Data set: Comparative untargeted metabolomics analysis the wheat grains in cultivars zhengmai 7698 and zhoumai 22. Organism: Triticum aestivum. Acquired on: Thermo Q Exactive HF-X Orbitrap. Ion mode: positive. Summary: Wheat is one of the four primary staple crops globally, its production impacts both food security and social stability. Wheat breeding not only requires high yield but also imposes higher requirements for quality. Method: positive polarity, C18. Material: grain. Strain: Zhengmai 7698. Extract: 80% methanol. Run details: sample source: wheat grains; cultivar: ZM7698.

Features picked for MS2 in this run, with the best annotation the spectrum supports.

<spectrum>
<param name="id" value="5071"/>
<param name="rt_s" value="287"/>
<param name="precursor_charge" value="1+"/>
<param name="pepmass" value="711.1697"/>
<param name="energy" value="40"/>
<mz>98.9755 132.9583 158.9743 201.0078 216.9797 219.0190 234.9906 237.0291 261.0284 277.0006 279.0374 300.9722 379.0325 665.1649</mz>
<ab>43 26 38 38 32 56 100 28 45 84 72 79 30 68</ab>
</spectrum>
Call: Unknown.

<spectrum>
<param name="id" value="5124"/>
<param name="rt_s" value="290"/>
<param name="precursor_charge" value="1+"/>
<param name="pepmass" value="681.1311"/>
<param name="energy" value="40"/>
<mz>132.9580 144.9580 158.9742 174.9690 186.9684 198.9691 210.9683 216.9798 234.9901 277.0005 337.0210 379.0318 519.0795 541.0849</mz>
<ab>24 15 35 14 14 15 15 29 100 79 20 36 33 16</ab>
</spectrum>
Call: Unassigned.

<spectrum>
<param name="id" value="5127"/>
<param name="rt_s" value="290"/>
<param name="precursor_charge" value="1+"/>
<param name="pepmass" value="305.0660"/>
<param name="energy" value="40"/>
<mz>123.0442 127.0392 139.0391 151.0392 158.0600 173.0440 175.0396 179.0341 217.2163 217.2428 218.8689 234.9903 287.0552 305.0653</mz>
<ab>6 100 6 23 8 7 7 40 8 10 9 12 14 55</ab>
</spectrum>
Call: Likely formula C15H12O7 ([M+H]+, ion C15H13O7+). (p = 0.94).
Candidates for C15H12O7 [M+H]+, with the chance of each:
- O=C1c2c(O)cc(O)cc2OC(c2c(O)cccc2O)C1O 7%
- OC1=Cc2c(O)cc(O)cc2OC1(O)c1ccc(O)c(O)c1 6%
- Oc1cc(O)c2c(c1)OC1c3c(O)cc(O)cc3OC2C1O (in silico) 4%
- O=C1c2c(O)cc(O)cc2OCC1c1c(O)cc(O)cc1O (in silico) 3%
- something else 80%
Assigned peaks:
- 123.0442 = C7H7O2+
- 127.0392 = C6H7O3+
- 139.0391 = C7H7O3+
- 151.0392 = C8H7O3+
- 173.0440 = C7H9O5+
- 175.0396 = C10H7O3+
- 179.0341 = C9H7O4+
- 287.0552 = C15H11O6+ loss of H2O
- 305.0653 = C15H13O7+ precursor

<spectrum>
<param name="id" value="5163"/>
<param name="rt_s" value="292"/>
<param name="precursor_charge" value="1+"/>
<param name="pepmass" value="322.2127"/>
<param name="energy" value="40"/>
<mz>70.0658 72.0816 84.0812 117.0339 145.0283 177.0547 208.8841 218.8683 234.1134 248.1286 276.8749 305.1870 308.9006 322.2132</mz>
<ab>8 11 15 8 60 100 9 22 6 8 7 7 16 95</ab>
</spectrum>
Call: Likely formula C17H27N3O3 ([M+H]+, ion C17H28N3O3+). (p = 0.95).
Candidates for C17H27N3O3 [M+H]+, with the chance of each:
- COc1cc(C=CC(=O)NCCCCNCCCN)ccc1O 30%
- COc1cc(C=CC(=O)NCCCNCCCCN)ccc1O (in silico) 7%
- something else 63%
Assigned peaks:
- 70.0658 = C4H8N+
- 72.0816 = C4H10N+
- 84.0812 = C5H10N+
- 117.0339 = C8H5O+
- 145.0283 = C9H5O2+
- 177.0547 = C10H9O3+
- 234.1134 = C13H16NO3+ loss of C4H12N2
- 248.1286 = C14H18NO3+ loss of C3H10N2
- 305.1870 = C17H25N2O3+ loss of NH3
- 322.2132 = C17H28N3O3+ precursor

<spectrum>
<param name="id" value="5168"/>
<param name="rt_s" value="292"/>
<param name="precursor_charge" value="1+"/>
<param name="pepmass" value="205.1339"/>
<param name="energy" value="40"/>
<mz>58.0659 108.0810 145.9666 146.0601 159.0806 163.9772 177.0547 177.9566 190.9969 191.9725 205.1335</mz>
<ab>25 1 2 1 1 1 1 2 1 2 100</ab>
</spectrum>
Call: Likely formula C12H16N2O ([M+H]+, ion C12H17N2O+). (p = 0.93).
Candidates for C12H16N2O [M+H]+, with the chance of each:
- N-Methylcytisine, CN1CC2CC(C1)c1cccc(=O)n1C2 49%
- something else 51%
Assigned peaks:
- 58.0659 = C3H8N+
- 205.1335 = C12H17N2O+ precursor

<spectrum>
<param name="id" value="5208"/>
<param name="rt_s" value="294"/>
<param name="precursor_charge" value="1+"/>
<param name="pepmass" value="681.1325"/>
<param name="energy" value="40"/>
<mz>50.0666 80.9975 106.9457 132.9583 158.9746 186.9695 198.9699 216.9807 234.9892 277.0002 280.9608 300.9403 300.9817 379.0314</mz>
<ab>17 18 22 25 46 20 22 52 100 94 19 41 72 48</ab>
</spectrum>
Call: Unassigned.

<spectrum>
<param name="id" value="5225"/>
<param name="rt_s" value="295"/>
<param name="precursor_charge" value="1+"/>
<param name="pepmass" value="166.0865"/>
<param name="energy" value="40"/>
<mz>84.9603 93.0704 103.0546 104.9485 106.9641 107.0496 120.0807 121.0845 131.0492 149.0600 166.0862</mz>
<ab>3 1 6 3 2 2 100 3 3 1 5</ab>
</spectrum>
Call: Composition C9H12NO2+; not identified further. Class: Carboxylic acids and derivatives. (p = 1.00).
Assigned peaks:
- 103.0546 = C8H7+ loss of CH5NO2
- 120.0807 = C8H10N+ loss of CH2O2
- 166.0862 = C9H12NO2+ precursor

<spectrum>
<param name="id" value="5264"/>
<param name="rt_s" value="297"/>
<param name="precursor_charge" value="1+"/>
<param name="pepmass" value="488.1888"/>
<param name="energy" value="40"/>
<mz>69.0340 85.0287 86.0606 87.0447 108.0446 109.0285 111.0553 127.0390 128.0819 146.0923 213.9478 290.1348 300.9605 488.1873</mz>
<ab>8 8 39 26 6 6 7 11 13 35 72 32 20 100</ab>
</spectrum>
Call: Likely formula C20H29N3O11 ([M+H]+, ion C20H30N3O11+). (p = 0.92).
Candidates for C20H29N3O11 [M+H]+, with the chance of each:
- COc1cc(C(=O)O)cc(OC)c1OC1OC(COC(=O)CCCN=C(N)N)C(O)C(O)C1O (in silico) 21%
- something else 79%
Assigned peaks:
- 69.0340 = C4H5O+
- 85.0287 = C4H5O2+
- 86.0606 = C4H8NO+
- 87.0447 = C4H7O2+
- 108.0446 = C6H6NO+
- 109.0285 = C6H5O2+
- 111.0553 = C5H7N2O+
- 127.0390 = C6H7O3+
- 128.0819 = C5H10N3O+
- 146.0923 = C5H12N3O2+
- 213.9478 = C2NO11+
- 290.1348 = C11H20N3O6+
- 488.1873 = C20H30N3O11+ precursor

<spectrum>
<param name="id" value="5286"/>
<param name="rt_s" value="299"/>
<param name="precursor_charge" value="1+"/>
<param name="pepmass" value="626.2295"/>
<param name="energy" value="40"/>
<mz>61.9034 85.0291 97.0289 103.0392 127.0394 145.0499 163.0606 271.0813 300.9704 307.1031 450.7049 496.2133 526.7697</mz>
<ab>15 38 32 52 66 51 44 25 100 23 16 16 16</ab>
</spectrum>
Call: Composition C25H40NO17+; not identified further. Class: Saccharolipids. (p = 1.00).
Assigned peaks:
- 85.0291 = C4H5O2+
- 97.0289 = C5H5O2+
- 103.0392 = C4H7O3+
- 127.0394 = C6H7O3+
- 145.0499 = C6H9O4+
- 163.0606 = C6H11O5+
- 271.0813 = C12H15O7+
- 307.1031 = C12H19O9+

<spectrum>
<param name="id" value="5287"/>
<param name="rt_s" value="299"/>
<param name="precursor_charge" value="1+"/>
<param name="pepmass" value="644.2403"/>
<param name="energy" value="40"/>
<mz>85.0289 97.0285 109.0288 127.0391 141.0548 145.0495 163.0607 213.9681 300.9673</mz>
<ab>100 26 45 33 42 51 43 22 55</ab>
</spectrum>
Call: Composition C25H42NO18+; not identified further. (p = 1.00).
Assigned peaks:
- 85.0289 = C4H5O2+
- 97.0285 = C5H5O2+
- 109.0288 = C6H5O2+
- 127.0391 = C6H7O3+
- 141.0548 = C7H9O3+
- 145.0495 = C6H9O4+
- 163.0607 = C6H11O5+
- 300.9673 = C6H5O14+

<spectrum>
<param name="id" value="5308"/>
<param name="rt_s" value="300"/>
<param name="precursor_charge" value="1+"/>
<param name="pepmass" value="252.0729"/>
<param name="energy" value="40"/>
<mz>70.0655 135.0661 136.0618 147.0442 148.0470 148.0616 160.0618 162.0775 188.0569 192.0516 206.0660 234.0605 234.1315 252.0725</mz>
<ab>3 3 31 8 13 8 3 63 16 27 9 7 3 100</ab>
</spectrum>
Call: Composition C9H10N5O4+; not identified further. Class: Carboxylic acids and derivatives. (p = 1.00).
Assigned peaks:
- 135.0661 = C6H7N4+
- 162.0775 = C7H8N5+ loss of C2H2O4
- 188.0569 = C8H6N5O+ loss of CH2O2 + H2O
- 192.0516 = C7H6N5O2+ loss of C2H4O2

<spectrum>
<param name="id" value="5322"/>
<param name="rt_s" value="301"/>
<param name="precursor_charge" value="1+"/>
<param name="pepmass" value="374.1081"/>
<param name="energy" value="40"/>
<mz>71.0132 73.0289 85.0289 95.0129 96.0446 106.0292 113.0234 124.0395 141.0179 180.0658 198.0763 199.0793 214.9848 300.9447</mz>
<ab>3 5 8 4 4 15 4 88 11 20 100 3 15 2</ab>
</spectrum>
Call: Composition C15H20NO10+; not identified further. Class: Organooxygen compounds. (p = 1.00).
Assigned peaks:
- 73.0289 = C3H5O2+
- 85.0289 = C4H5O2+
- 95.0129 = C5H3O2+
- 96.0446 = C5H6NO+
- 106.0292 = C6H4NO+
- 124.0395 = C6H6NO2+
- 141.0179 = C6H5O4+
- 180.0658 = C9H10NO3+
- 198.0763 = C9H12NO4+

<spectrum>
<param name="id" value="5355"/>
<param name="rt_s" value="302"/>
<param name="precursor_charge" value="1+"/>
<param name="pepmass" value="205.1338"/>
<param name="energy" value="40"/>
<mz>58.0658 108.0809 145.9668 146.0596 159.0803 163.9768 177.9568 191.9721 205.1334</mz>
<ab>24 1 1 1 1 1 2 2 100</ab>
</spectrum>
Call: Likely formula C12H16N2O ([M+H]+, ion C12H17N2O+). (p = 0.93).
Candidates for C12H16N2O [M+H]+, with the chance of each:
- N-Methylcytisine, CN1CC2CC(C1)c1cccc(=O)n1C2 49%
- something else 51%
Assigned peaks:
- 58.0658 = C3H8N+
- 205.1334 = C12H17N2O+ precursor

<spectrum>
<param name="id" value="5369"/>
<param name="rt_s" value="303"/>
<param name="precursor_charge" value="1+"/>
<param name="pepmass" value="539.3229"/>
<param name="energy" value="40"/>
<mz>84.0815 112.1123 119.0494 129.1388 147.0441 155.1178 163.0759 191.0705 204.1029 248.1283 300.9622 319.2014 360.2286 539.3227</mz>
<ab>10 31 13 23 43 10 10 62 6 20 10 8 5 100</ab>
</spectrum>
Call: Likely formula C30H42N4O5 ([M+H]+, ion C30H43N4O5+). (p = 0.94).
Candidates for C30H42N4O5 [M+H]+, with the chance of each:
- COc1ccc(C=CC(=O)N2CCCCNCCCNC(c3ccc(O)cc3)CC(=O)NCCC2)cc1OC (in silico) 13%
- something else 87%
Assigned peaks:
- 84.0815 = C5H10N+
- 112.1123 = C7H14N+
- 119.0494 = C8H7O+
- 129.1388 = C7H17N2+
- 147.0441 = C9H7O2+
- 155.1178 = C8H15N2O+
- 163.0759 = C10H11O2+
- 191.0705 = C11H11O3+
- 204.1029 = C12H14NO2+
- 248.1283 = C14H18NO3+
- 319.2014 = C18H27N2O3+
- 360.2286 = C20H30N3O3+
- 539.3227 = C30H43N4O5+ precursor

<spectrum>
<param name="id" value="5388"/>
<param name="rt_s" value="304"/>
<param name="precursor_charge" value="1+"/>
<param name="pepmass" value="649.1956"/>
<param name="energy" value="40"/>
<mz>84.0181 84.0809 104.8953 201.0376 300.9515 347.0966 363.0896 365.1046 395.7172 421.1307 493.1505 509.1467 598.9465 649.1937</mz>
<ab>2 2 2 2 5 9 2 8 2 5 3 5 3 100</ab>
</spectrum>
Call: Unassigned.

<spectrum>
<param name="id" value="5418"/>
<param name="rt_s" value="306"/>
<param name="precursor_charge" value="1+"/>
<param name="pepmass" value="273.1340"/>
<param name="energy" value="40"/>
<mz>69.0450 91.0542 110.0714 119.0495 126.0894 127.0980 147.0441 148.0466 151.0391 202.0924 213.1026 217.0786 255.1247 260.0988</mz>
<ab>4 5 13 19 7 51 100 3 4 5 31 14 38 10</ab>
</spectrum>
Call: Likely formula C14H16N4O2 ([M+H]+, ion C14H17N4O2+). Class: Cinnamic acids and derivatives. (p = 0.97).
Assigned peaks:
- 91.0542 = C7H7+
- 110.0714 = C5H8N3+
- 119.0495 = C8H7O+
- 127.0980 = C5H11N4+
- 147.0441 = C9H7O2+
- 213.1026 = C13H13N2O+ loss of CH4N2O
- 255.1247 = C14H15N4O+ loss of H2O

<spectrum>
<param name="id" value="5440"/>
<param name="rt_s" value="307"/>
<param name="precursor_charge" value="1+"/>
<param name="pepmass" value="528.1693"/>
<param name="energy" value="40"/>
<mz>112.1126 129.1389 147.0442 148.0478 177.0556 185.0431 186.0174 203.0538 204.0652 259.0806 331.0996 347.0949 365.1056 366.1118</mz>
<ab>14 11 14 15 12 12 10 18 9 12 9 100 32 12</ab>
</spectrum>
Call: Likely formula C21H31NO13 ([M+Na]+, ion C21H31NNaO13+). (p = 0.94).
Assigned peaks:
- 112.1126 = C7H14N+
- 147.0442 = C9H7O2+
- 177.0556 = C10H9O3+
- 185.0431 = C6H10NaO5+
- 186.0174 = C8H5NNaO3+
- 203.0538 = C6H12NaO6+
- 204.0652 = C11H10NO3+
- 259.0806 = C9H16NaO7+
- 331.0996 = C12H20NaO9+
- 347.0949 = C12H20NaO10+
- 365.1056 = C12H22NaO11+

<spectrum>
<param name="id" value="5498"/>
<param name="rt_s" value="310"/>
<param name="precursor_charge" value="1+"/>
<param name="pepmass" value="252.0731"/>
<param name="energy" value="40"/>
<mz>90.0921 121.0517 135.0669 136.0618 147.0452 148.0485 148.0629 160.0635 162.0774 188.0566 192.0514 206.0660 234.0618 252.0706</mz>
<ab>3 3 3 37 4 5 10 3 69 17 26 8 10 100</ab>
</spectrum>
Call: Unknown.

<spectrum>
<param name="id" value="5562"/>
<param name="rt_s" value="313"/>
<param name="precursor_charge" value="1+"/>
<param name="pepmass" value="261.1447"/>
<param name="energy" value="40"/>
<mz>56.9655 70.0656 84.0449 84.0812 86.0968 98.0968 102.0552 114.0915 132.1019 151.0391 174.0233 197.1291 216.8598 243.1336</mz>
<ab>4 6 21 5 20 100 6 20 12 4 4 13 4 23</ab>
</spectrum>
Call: Likely formula C11H20N2O5 ([M+H]+, ion C11H21N2O5+). Class: Carboxylic acids and derivatives. (p = 0.92).
Candidates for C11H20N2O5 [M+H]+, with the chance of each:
- CC(=O)NCCCCNC(CCC(=O)O)C(=O)O 6%
- Glu-Leu, CC(C)CC(NC(=O)C(N)CCC(=O)O)C(=O)O 4%
- something else 90%
Assigned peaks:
- 70.0656 = C4H8N+
- 84.0449 = C4H6NO+
- 84.0812 = C5H10N+
- 86.0968 = C5H12N+
- 98.0968 = C6H12N+
- 102.0552 = C4H8NO2+
- 114.0915 = C6H12NO+
- 132.1019 = C6H14NO2+
- 197.1291 = C10H17N2O2+ loss of CH2O2 + H2O
- 243.1336 = C11H19N2O4+ loss of H2O

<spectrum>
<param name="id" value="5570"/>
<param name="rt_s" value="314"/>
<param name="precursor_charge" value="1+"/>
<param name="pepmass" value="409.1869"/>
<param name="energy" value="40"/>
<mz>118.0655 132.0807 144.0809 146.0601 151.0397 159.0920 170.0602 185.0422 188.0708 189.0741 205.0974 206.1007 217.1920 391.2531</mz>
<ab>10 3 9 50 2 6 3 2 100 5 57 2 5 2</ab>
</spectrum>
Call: Composition C22H25N4O4+; not identified further. Class: Indoles and derivatives. (p = 0.99).
Assigned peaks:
- 118.0655 = C8H8N+
- 144.0809 = C10H10N+
- 146.0601 = C9H8NO+
- 159.0920 = C10H11N2+
- 188.0708 = C11H10NO2+
- 205.0974 = C11H13N2O2+

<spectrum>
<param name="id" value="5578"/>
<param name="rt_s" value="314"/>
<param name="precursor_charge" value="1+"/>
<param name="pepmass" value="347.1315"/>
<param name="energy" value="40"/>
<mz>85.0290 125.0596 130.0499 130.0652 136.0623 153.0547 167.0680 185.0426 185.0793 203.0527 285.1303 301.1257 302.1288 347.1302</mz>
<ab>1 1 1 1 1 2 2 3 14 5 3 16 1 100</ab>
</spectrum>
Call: Likely formula C13H24O9 ([M+Na]+, ion C13H24NaO9+). (p = 0.96).
Assigned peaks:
- 85.0290 = C4H5O2+
- 125.0596 = C7H9O2+
- 153.0547 = C8H9O3+
- 167.0680 = C7H12NaO3+
- 185.0426 = C6H10NaO5+
- 185.0793 = C7H14NaO4+
- 203.0527 = C6H12NaO6+
- 285.1303 = C12H22NaO6+ loss of CH2O3
- 301.1257 = C12H22NaO7+ loss of CH2O2
- 347.1302 = C13H24NaO9+ precursor

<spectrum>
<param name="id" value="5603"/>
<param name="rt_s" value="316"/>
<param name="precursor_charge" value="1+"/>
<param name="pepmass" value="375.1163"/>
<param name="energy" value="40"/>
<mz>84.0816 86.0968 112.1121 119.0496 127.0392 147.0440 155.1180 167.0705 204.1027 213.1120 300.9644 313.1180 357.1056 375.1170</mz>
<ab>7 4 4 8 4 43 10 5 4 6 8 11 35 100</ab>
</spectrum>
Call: Best ion formula, uncertain: C16H20N2NaO7+. (p = 0.63).
Assigned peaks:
- 84.0816 = C5H10N+
- 86.0968 = C5H12N+
- 112.1121 = C7H14N+
- 119.0496 = C8H7O+
- 127.0392 = C6H7O3+
- 147.0440 = C9H7O2+
- 155.1180 = C8H15N2O+
- 167.0705 = C9H11O3+
- 204.1027 = C12H14NO2+
- 213.1120 = C11H17O4+
- 313.1180 = C15H18N2NaO4+ loss of CH2O3
- 357.1056 = C16H18N2NaO6+ loss of H2O
- 375.1170 = C16H20N2NaO7+ precursor

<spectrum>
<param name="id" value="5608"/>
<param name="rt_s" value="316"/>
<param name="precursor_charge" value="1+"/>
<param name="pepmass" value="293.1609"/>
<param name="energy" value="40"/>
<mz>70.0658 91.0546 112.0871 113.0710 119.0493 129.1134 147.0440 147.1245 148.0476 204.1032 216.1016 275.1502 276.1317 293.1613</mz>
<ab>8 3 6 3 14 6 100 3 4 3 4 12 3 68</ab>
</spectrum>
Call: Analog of Coumaroyl agmatine (NC(N)=NCCCCNC(=O)C=Cc1ccc(O)cc1); mass difference +15.9949, +O. Ion C14H21N4O3+, neutral C14H20N4O3. The link is tentative.
Assigned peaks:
- 91.0546 = C7H7+
- 119.0493 = C8H7O+
- 147.0440 = C9H7O2+
- 147.1245 = C5H15N4O+
- 293.1613 = C14H21N4O3+ precursor

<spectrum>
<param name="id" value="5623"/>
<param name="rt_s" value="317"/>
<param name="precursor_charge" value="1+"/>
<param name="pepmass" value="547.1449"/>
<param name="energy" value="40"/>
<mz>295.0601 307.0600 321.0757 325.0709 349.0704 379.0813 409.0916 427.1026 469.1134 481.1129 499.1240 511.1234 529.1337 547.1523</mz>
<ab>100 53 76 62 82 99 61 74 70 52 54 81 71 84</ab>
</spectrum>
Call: No confident match or formula.

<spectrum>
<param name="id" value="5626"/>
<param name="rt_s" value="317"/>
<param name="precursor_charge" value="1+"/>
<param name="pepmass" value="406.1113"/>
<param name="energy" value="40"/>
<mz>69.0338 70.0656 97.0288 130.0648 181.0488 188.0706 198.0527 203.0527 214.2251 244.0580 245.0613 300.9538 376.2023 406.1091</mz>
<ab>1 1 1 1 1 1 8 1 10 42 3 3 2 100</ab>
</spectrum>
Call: No confident match or formula.

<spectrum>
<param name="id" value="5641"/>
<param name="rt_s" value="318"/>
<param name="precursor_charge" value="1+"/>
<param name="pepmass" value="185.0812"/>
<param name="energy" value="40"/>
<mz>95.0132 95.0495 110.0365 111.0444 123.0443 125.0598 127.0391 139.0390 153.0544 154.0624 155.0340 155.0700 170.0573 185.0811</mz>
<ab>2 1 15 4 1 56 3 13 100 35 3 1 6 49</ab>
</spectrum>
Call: Neutral formula C9H12O4 ([M+H]+); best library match 3,4,5-Trimethoxyphenol, SMILES COc1cc(O)cc(OC)c1OC. Compound class: Benzenoids > Phenols.
Assigned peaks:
- 110.0365 = C6H6O2+•
- 111.0444 = C6H7O2+ loss of C3H6O2
- 123.0443 = C7H7O2+ loss of C2H6O2
- 125.0598 = C7H9O2+ loss of C2H4O2
- 127.0391 = C6H7O3+ loss of C3H6O
- 139.0390 = C7H7O3+ loss of C2H6O
- 153.0544 = C8H9O3+ loss of CH4O
- 154.0624 = C8H10O3+•
- 155.0340 = C7H7O4+ loss of C2H6
- 155.0700 = C8H11O3+ loss of CH2O
- 185.0811 = C9H13O4+ precursor

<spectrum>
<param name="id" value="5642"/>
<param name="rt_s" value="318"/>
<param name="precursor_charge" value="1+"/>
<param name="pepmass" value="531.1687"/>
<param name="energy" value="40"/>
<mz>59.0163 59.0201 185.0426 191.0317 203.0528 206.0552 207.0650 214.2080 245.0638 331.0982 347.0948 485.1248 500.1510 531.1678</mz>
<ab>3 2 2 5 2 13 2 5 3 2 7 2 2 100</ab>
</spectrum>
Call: Likely formula C21H32O14 ([M+Na]+, ion C21H32NaO14+). (p = 0.99).
Assigned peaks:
- 185.0426 = C6H10NaO5+
- 191.0317 = C8H8NaO4+
- 203.0528 = C6H12NaO6+
- 206.0552 = C9H11NaO4+•
- 207.0650 = C11H11O4+
- 245.0638 = C8H14NaO7+
- 347.0948 = C12H20NaO10+
- 500.1510 = C20H29NaO13+•
- 531.1678 = C21H32NaO14+ precursor

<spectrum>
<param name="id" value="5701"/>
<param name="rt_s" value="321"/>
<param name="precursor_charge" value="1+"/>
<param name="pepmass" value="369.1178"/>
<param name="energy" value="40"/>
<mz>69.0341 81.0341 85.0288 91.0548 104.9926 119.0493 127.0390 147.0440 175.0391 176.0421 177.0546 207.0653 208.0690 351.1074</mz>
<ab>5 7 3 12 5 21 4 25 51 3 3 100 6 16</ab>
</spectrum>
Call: Composition C17H21O9+; not identified further. Class: Cinnamic acids and derivatives. (p = 1.00).
Assigned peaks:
- 69.0341 = C4H5O+
- 81.0341 = C5H5O+
- 91.0548 = C7H7+
- 119.0493 = C8H7O+
- 147.0440 = C9H7O2+
- 175.0391 = C10H7O3+
- 207.0653 = C11H11O4+
- 351.1074 = C17H19O8+ loss of H2O

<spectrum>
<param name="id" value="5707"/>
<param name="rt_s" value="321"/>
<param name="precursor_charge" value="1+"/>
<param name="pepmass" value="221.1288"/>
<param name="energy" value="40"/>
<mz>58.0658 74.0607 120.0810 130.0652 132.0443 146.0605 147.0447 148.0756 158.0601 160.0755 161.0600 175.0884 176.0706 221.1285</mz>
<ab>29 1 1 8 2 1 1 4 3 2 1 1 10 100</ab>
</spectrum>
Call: Likely formula C12H16N2O2 ([M+H]+, ion C12H17N2O2+). (p = 0.75).
Candidates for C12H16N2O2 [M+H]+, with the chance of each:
- O=c1cccc2n1CC1CC2CN(CO)C1 46%
- C[N+]1([O-])CC2CC(C1)c1cccc(=O)n1C2 3%
- something else 51%
Assigned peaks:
- 58.0658 = C3H8N+
- 74.0607 = C3H8NO+
- 130.0652 = C9H8N+ loss of C3H9NO2
- 132.0443 = C8H6NO+ loss of C4H11NO
- 148.0756 = C9H10NO+ loss of C3H7NO
- 158.0601 = C10H8NO+ loss of C2H9NO
- 160.0755 = C10H10NO+ loss of C2H7NO
- 176.0706 = C10H10NO2+ loss of C2H7N
- 221.1285 = C12H17N2O2+ precursor

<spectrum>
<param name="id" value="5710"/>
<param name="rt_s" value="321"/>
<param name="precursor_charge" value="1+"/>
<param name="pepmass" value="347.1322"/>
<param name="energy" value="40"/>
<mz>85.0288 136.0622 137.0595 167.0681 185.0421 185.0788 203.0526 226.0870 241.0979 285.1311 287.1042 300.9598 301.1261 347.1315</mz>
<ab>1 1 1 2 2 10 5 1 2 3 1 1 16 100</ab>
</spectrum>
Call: Likely formula C13H24O9 ([M+Na]+, ion C13H24NaO9+). (p = 0.93).
Assigned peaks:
- 85.0288 = C4H5O2+
- 137.0595 = C8H9O2+
- 167.0681 = C7H12NaO3+
- 185.0421 = C6H10NaO5+
- 185.0788 = C7H14NaO4+
- 203.0526 = C6H12NaO6+
- 285.1311 = C12H22NaO6+ loss of CH2O3
- 301.1261 = C12H22NaO7+ loss of CH2O2
- 347.1315 = C13H24NaO9+ precursor

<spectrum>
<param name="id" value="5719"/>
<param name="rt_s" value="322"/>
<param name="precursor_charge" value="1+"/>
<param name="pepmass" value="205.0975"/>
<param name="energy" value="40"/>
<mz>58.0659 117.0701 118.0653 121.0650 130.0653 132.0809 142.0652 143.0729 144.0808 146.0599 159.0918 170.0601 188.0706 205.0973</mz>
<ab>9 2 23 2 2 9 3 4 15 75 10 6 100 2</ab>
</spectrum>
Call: Putatively Tryptophan (C11H12N2O2, [M+H]+): NC(Cc1c[nH]c2ccccc12)C(=O)O The spectrum does not separate it from O=C(O)CNCc1c[nH]c2ccccc12. Belongs to Organoheterocyclic compounds > Indoles and derivatives.
Assigned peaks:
- 117.0701 = C9H9+ loss of C2H4N2O2
- 118.0653 = C8H8N+ loss of C3H5NO2
- 130.0653 = C9H8N+ loss of C2H5NO2
- 132.0809 = C9H10N+ loss of C2H3NO2
- 142.0652 = C10H8N+ loss of CH5NO2
- 144.0808 = C10H10N+ loss of CH3NO2
- 146.0599 = C9H8NO+ loss of C2H5NO
- 159.0918 = C10H11N2+ loss of CH2O2
- 170.0601 = C11H8NO+ loss of H2O + NH3
- 188.0706 = C11H10NO2+ loss of NH3
- 205.0973 = C11H13N2O2+ precursor

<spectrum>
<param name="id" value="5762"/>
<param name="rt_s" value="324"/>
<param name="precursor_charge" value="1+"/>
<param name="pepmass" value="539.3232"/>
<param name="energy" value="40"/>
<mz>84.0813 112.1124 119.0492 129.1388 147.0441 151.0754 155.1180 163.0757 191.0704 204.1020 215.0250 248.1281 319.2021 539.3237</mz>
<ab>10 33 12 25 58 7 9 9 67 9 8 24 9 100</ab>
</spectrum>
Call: Likely formula C30H42N4O5 ([M+H]+, ion C30H43N4O5+). (p = 0.94).
Candidates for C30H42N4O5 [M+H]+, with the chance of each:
- COc1ccc(C=CC(=O)N2CCCCNCCCNC(c3ccc(O)cc3)CC(=O)NCCC2)cc1OC (in silico) 13%
- something else 87%
Assigned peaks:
- 84.0813 = C5H10N+
- 112.1124 = C7H14N+
- 119.0492 = C8H7O+
- 129.1388 = C7H17N2+
- 147.0441 = C9H7O2+
- 151.0754 = C9H11O2+
- 155.1180 = C8H15N2O+
- 163.0757 = C10H11O2+
- 191.0704 = C11H11O3+
- 204.1020 = C12H14NO2+
- 248.1281 = C14H18NO3+
- 319.2021 = C18H27N2O3+
- 539.3237 = C30H43N4O5+ precursor

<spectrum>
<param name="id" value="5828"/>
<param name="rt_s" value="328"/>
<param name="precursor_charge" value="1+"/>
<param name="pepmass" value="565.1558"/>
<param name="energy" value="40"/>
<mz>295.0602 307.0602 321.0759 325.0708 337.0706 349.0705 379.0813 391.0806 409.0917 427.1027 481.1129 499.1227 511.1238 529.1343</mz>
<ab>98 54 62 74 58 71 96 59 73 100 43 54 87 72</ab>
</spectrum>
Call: [M+H]+ of Isoschaftoside (C26H28O14); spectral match. Oc1c(C2OCC(O)C(O)C2O)c(O)c2c(=O)cc(-c3ccc(O)cc3)oc2c1C1OC(CO)C(O)C(O)C1O The spectrum does not separate it from Schaftoside (O=c1cc(-c2ccc(O)cc2)oc2c(C3OCC(O)C(O)C3O)c(O)c(C3OC(CO)C(O)C(O)C3O)c(O)c12). (Phenylpropanoids and polyketides > Flavonoids).
Assigned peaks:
- 295.0602 = C17H11O5+
- 307.0602 = C18H11O5+
- 321.0759 = C19H13O5+
- 325.0708 = C18H13O6+
- 337.0706 = C19H13O6+
- 427.1027 = C22H19O9+
- 481.1129 = C25H21O10+ loss of CH8O4
- 499.1227 = C25H23O11+ loss of CH6O3
- 511.1238 = C26H23O11+ loss of 3 H2O
- 529.1343 = C26H25O12+ loss of 2 H2O
